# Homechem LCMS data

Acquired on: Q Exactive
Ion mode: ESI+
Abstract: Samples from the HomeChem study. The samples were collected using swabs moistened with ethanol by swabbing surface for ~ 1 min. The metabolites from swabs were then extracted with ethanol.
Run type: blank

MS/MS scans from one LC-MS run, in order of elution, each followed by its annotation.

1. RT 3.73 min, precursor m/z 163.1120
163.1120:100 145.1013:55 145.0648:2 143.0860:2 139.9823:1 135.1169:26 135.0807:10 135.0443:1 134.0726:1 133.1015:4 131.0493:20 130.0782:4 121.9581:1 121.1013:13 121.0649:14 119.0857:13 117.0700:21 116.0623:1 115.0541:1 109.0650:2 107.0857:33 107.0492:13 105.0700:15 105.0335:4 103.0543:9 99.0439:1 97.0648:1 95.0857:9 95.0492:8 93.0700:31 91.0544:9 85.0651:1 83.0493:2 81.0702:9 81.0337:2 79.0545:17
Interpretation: The ion is C11H15O+. Estimated probability 1.00.
Fragment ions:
  79.0545 C6H7+ loss of C5H8O
  81.0337 C5H5O+ loss of C6H10
  81.0702 C6H9+ loss of C5H6O
  83.0493 C5H7O+ loss of C6H8
  91.0544 C7H7+ loss of C4H8O
  93.0700 C7H9+ loss of C4H6O
  95.0492 C6H7O+ loss of C5H8
  95.0857 C7H11+ loss of C4H4O
  103.0543 C8H7+ loss of C3H8O
  105.0335 C7H5O+ loss of C4H10
  105.0700 C8H9+ loss of C3H6O
  107.0492 C7H7O+ loss of C4H8
  107.0857 C8H11+ loss of C3H4O
  117.0700 C9H9+ loss of C2H6O
  119.0857 C9H11+ loss of C2H4O
  121.0649 C8H9O+ loss of C3H6
  135.1169 C10H15+ loss of CO
  163.1120 C11H15O+ (precursor)

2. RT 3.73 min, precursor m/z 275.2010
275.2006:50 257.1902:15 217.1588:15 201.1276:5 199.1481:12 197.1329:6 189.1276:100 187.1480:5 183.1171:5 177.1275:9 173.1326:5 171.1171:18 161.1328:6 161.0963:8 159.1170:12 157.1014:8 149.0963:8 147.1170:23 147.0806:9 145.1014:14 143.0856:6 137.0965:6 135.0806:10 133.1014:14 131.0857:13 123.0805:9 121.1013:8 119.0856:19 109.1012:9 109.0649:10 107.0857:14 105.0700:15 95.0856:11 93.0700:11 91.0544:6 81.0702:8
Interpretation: The ion is C18H27O2+. Estimated probability 1.00.
Fragment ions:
  81.0702 C6H9+
  91.0544 C7H7+
  93.0700 C7H9+
  95.0856 C7H11+
  105.0700 C8H9+
  107.0857 C8H11+
  109.0649 C7H9O+
  109.1012 C8H13+
  119.0856 C9H11+
  131.0857 C10H11+
  137.0965 C9H13O+
  143.0856 C11H11+
  147.0806 C10H11O+
  157.1014 C12H13+
  159.1170 C12H15+
  161.0963 C11H13O+
  161.1328 C12H17+
  171.1171 C13H15+
  173.1326 C13H17+
  177.1275 C12H17O+ loss of C6H10O
  187.1480 C14H19+ loss of C4H8O2
  189.1276 C13H17O+ loss of C5H10O
  197.1329 C15H17+ loss of C3H10O2
  199.1481 C15H19+ loss of C3H8O2
  201.1276 C14H17O+ loss of C4H10O
  217.1588 C15H21O+ loss of C3H6O
  257.1902 C18H25O+ loss of H2O
  275.2006 C18H27O2+ (precursor)

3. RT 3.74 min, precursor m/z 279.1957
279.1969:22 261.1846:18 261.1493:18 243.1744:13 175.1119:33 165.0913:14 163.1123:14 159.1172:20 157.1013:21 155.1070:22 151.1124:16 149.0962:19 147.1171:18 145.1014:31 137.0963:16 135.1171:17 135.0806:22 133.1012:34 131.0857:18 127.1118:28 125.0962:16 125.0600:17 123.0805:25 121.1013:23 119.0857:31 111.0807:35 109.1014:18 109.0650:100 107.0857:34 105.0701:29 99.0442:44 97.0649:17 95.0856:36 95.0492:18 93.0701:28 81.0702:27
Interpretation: Ion C17H27O3+, likely [M+H]+ of C17H26O3; structure open. Estimated probability 0.87.
Fragment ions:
  81.0702 C6H9+
  93.0701 C7H9+
  95.0492 C6H7O+
  95.0856 C7H11+
  97.0649 C6H9O+
  99.0442 C5H7O2+
  105.0701 C8H9+
  107.0857 C8H11+
  109.0650 C7H9O+
  109.1014 C8H13+
  111.0807 C7H11O+
  119.0857 C9H11+
  125.0600 C7H9O2+
  127.1118 C8H15O+
  131.0857 C10H11+
  135.1171 C10H15+
  137.0963 C9H13O+
  151.1124 C10H15O+
  155.1070 C9H15O2+
  159.1172 C12H15+
  163.1123 C11H15O+
  165.0913 C10H13O2+
  175.1119 C12H15O+
  243.1744 C17H23O+ loss of 2 H2O
  261.1846 C17H25O2+ loss of H2O
  279.1969 C17H27O3+ (precursor)
